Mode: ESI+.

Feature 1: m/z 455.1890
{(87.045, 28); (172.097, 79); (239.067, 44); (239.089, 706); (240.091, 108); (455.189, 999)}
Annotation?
The ion is C20H32NaO10+. Another ion of the same compound would help confirm this. (p = 0.93). RT = 137 s.
Annotated peaks: 239.089 C10H16NaO5+ | 455.189 precursor

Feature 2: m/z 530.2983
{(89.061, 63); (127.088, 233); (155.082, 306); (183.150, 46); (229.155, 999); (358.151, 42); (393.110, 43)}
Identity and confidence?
Likely formula C27H39N5O6 ([M+H]+, ion C27H40N5O6+). (p = 0.94). RT = 173 s.
Candidates for C27H39N5O6 [M+H]+, with the chance of each: CCC(C)C(NC(=O)C1CCCN1C(=O)C(Cc1ccccc1)NC(=O)C1CCCN1C(=O)CN)C(=O)O: 0.49 | CC(C)CC(NC(=O)C1CCCN1C(=O)C(Cc1ccccc1)NC(=O)C1CCCN1C(=O)CN)C(=O)O: 0.21 | none of these: 0.30
Annotated peaks: 155.082 C7H11N2O2+ | 183.150 C10H19N2O+ | 229.155 C11H21N2O3+ | 358.151 C17H20N5O4+

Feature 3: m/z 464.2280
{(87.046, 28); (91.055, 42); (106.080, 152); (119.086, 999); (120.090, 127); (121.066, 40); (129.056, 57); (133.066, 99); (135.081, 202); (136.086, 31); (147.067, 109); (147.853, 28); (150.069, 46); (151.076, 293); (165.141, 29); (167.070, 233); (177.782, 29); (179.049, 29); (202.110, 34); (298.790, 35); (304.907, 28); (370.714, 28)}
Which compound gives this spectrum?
Likely formula C24H30O8 ([M+NH4]+, ion C24H34NO8+). (p = 0.90). RT = 249 s.
Candidates for C24H30O8 [M+NH4]+, with the chance of each: COc1ccc(C2OCC3OC(c4ccc(C)c(C)c4)OC(C(O)CO)C3O2)cc1OC: 0.16 | COc1ccc(C2OC3COC(c4ccc(C)c(C)c4)OC3C(C(O)CO)O2)cc1OC: 0.03 | none of these: 0.81
Annotated peaks: 91.055 C7H7+ | 119.086 C9H11+ | 129.056 C6H9O3+ | 133.066 C9H9O+ | 135.081 C9H11O+ | 151.076 C9H11O2+ | 167.070 C9H11O3+

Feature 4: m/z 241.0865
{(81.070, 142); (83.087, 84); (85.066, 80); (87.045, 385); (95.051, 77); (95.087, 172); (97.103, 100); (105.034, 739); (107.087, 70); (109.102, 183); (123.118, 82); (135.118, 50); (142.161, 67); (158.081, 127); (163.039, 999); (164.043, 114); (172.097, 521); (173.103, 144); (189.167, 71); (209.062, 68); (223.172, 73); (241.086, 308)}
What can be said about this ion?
Likely formula C15H12O3 ([M+H]+, ion C15H13O3+). (p = 1.00). RT = 295 s.
Annotated peaks: 87.045 C4H7O2+ | 105.034 C7H5O+ | 163.039 C9H7O3+ | 241.086 precursor

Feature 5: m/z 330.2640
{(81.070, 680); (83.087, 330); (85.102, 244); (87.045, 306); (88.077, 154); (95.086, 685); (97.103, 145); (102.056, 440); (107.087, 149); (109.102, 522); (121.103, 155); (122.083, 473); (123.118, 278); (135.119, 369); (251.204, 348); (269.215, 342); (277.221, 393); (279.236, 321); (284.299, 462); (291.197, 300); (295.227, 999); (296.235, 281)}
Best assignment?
The ion is C18H36NO4+. (p = 0.98). RT = 307 s.
Annotated peaks: 81.070 C6H9+ | 83.087 C6H11+ | 85.102 C6H13+ | 95.086 C7H11+ | 97.103 C7H13+ | 107.087 C8H11+ | 109.102 C8H13+ | 123.118 C9H15+ | 295.227 C18H31O3+

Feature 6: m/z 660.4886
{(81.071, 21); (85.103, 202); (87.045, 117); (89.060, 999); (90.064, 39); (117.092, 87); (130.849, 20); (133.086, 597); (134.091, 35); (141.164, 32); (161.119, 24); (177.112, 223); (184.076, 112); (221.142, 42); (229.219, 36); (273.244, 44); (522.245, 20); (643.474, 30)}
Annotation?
Likely formula C32H66O12 ([M+NH4]+, ion C32H70NO12+). (p = 0.96). RT = 313 s.
Candidates for C32H66O12 [M+NH4]+, with the chance of each: CCCCCCCCCCOCCOCCOCCOCCOCCOCCOCCOCCOCCOCCOCCO: 0.47 | none of these: 0.53
Annotated peaks: 89.060 C4H9O2+ | 133.086 C6H13O3+ | 177.112 C8H17O4+ | 184.076 C12H10NO+ | 273.244 C16H33O3+

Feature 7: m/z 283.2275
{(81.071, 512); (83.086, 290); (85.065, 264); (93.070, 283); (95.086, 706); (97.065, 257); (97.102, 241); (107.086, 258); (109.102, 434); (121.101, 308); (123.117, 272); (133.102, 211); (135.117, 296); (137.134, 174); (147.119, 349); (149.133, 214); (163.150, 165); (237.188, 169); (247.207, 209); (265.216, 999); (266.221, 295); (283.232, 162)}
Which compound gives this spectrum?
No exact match. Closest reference: FA 18:2;O ([M+H]+ 297.2424), shifted by -14.0157 (-CH2). That gives C17H30O3 ([M+H]+). Treat the relationship as a lead only. RT = 318 s.
Annotated peaks: 81.071 C6H9+ | 83.086 C6H11+ | 85.065 C5H9O+ | 93.070 C7H9+ | 95.086 C7H11+ | 97.065 C6H9O+ | 97.102 C7H13+ | 107.086 C8H11+ | 109.102 C8H13+ | 121.101 C9H13+ | 123.117 C9H15+ | 133.102 C10H13+ | 135.117 C10H15+ | 149.133 C11H17+ | 247.207 C17H27O+ | 265.216 C17H29O2+

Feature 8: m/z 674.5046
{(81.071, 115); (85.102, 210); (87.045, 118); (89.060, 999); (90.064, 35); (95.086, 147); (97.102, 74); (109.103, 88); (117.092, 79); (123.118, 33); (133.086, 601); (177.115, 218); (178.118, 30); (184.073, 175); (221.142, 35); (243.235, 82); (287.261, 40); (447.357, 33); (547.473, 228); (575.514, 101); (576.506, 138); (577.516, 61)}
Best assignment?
The ion is C33H72NO12+. (p = 0.97). RT = 323 s.
Annotated peaks: 85.102 C6H13+ | 89.060 C4H9O2+ | 95.086 C7H11+ | 97.102 C7H13+ | 117.092 C6H13O2+ | 133.086 C6H13O3+ | 177.115 C11H15NO+• | 184.073 C9H12O4+•

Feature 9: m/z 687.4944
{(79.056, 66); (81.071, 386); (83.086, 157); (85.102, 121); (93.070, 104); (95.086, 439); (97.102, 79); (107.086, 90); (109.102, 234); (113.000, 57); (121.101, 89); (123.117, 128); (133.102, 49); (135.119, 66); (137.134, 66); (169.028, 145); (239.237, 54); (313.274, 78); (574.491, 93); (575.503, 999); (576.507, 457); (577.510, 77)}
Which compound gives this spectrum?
Likely formula C38H71O8P ([M+H]+, ion C38H72O8P+). Likely class: Glycerophospholipids. (p = 0.97). RT = 335 s.
Candidates for C38H71O8P [M+H]+, with the chance of each: CCCCCC=CCC=CCCCCCCCC(=O)OC(COC(=O)CCCCCCCCCCCCCCC)COP(=O)(O)OC: 0.30 | CCCCCC=CCC=CCCCCCCCC(=O)OCC(COP(=O)(O)OC)OC(=O)CCCCCCCCCCCCCCC (in silico): 0.05 | none of these: 0.65
Annotated peaks: 81.071 C6H9+ | 83.086 C6H11+ | 85.102 C6H13+ | 93.070 C7H9+ | 95.086 C7H11+ | 97.102 C7H13+ | 107.086 C8H11+ | 109.102 C8H13+ | 113.000 CH6O4P+ | 121.101 C9H13+ | 123.117 C9H15+ | 133.102 C10H13+ | 239.237 C16H31O+ | 313.274 C19H37O3+ | 575.503 C37H67O4+

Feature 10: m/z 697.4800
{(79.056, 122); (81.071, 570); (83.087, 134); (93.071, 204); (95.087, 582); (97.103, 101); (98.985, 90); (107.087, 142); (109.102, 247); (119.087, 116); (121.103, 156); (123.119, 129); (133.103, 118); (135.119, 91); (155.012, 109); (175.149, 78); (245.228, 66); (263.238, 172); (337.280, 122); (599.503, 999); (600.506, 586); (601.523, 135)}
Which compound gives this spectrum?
The ion is C39H70O8P+. Another ion of the same compound would help confirm this. (p = 0.94). RT = 339 s.
Annotated peaks: 81.071 C6H9+ | 93.071 C7H9+ | 98.985 H4O4P+ | 109.102 C8H13+ | 119.087 C9H11+ | 175.149 C13H19+ | 245.228 C18H29+ | 263.238 C18H31O+ | 599.503 C39H67O4+ | 601.523 C39H69O4+

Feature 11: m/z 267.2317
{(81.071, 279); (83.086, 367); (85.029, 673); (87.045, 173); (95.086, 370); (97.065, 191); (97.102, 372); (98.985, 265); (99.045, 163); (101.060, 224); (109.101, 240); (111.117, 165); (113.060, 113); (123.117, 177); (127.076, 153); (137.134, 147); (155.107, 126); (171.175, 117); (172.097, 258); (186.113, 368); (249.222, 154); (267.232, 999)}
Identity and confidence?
The ion is C17H31O2+. (p = 0.93). RT = 340 s.
Annotated peaks: 81.071 C6H9+ | 83.086 C6H11+ | 85.029 C4H5O2+ | 87.045 C4H7O2+ | 95.086 C7H11+ | 97.065 C6H9O+ | 97.102 C7H13+ | 99.045 C5H7O2+ | 101.060 C5H9O2+ | 109.101 C8H13+ | 111.117 C8H15+ | 113.060 C6H9O2+ | 123.117 C9H15+ | 127.076 C7H11O2+ | 155.107 C9H15O2+ | 171.175 C11H23O+ | 249.222 C17H29O+ | 267.232 precursor

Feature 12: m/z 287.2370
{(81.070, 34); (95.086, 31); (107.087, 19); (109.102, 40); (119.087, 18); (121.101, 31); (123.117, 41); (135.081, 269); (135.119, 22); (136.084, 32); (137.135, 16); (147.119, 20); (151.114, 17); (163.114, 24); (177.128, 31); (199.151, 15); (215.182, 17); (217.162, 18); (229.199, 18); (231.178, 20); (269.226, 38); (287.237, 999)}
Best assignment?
The ion is C20H31O+. (p = 1.00). RT = 348 s.
Annotated peaks: 81.070 C6H9+ | 95.086 C7H11+ | 107.087 C8H11+ | 109.102 C8H13+ | 121.101 C9H13+ | 123.117 C9H15+ | 135.081 C9H11O+ | 177.128 C12H17O+ | 287.237 precursor

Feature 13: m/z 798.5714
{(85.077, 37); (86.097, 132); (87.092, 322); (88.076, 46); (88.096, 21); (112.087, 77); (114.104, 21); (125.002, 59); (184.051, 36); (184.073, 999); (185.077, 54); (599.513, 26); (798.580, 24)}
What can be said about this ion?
Lipid PC 36:4;O (C44H80NO9P, [M+H]+); chains and positions are not fixed. (p = 0.93). RT = 350 s.
Annotated peaks: 86.097 C5H12N+ | 88.076 C4H10NO+ | 184.073 C5H15NO4P+

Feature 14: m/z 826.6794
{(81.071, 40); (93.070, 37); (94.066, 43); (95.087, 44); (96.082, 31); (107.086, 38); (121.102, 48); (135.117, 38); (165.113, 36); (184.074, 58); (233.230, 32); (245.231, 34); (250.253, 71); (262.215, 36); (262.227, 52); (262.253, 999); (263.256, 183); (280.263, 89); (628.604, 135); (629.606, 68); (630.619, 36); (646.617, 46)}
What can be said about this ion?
Likely formula C48H91NO9 ([M+H]+, ion C48H92NO9+). Likely class: Sphingolipids. (p = 0.98). RT = 357 s.
Annotated peaks: 94.066 C6H8N+ | 121.102 C9H13+ | 250.253 C17H32N+ | 262.253 C18H32N+ | 280.263 C18H34NO+ | 628.604 C42H78NO2+ | 629.606 C46H77+ | 646.617 C42H80NO3+

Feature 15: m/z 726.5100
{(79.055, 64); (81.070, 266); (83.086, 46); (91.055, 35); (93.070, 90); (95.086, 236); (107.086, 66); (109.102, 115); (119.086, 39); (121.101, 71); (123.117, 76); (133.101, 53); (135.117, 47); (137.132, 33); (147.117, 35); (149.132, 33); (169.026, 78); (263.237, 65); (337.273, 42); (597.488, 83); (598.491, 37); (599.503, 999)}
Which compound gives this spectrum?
Tentative composition C40H73NO8P+. (p = 0.68). RT = 366 s.
Annotated peaks: 79.055 C6H7+ | 81.070 C6H9+ | 83.086 C6H11+ | 93.070 C7H9+ | 95.086 C7H11+ | 107.086 C8H11+ | 109.102 C8H13+ | 121.101 C9H13+ | 123.117 C9H15+ | 133.101 C10H13+ | 135.117 C10H15+ | 169.026 C4H10O5P+ | 263.237 C18H31O+ | 337.273 C21H37O3+ | 599.503 C39H67O4+

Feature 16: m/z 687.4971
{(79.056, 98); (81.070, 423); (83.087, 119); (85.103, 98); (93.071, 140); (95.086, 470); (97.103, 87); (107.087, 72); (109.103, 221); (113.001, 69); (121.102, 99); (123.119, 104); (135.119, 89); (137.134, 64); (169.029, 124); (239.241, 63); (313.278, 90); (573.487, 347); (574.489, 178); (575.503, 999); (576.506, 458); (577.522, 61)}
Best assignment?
Likely formula C38H71O8P ([M+H]+, ion C38H72O8P+). Likely class: Glycerophospholipids. (p = 0.96). RT = 375 s.
Candidates for C38H71O8P [M+H]+, with the chance of each: CCCCCC=CCC=CCCCCCCCC(=O)OC(COC(=O)CCCCCCCCCCCCCCC)COP(=O)(O)OC: 0.30 | CCCCCC=CCC=CCCCCCCCC(=O)OCC(COP(=O)(O)OC)OC(=O)CCCCCCCCCCCCCCC (in silico): 0.05 | none of these: 0.65
Annotated peaks: 81.070 C6H9+ | 93.071 C7H9+ | 95.086 C7H11+ | 121.102 C9H13+ | 573.487 C37H65O4+ | 575.503 C37H67O4+ | 577.522 C37H69O4+

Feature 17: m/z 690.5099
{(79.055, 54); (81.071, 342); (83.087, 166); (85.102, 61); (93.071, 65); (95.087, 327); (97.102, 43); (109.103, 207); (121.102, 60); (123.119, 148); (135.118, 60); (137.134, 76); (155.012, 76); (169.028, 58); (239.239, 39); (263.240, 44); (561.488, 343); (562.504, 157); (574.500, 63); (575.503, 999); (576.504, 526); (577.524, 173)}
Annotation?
The ion is C37H73NO8P+. (p = 0.96). RT = 381 s.
Annotated peaks: 79.055 C6H7+ | 85.102 C6H13+ | 93.071 C7H9+ | 97.102 C7H13+ | 121.102 C9H13+ | 135.118 C10H15+ | 155.012 C3H8O5P+ | 561.488 C36H65O4+ | 574.500 C33H69NO4P+ | 576.504 C36H66NO4+

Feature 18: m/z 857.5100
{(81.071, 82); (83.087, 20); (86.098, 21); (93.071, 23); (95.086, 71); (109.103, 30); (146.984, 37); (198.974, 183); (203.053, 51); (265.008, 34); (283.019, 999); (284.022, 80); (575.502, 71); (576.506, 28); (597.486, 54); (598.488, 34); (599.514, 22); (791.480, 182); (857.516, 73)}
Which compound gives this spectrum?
Lipid PI 34:2 (C43H79O13P, [M+Na]+); chains and positions are not fixed. (p = 0.92). RT = 466 s.
Annotated peaks: 81.071 C6H9+ | 95.086 C7H11+ | 203.053 C6H12NaO6+ | 283.019 C6H13NaO9P+ | 575.502 C35H68NaO4+ | 857.516 precursor

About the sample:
Instrument: Q-Exactive
Study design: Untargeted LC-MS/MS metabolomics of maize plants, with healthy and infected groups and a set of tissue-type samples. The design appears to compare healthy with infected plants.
Method: Q-Exactive LC-MS/MS
Run type: blank
Title: 3D-Maize I
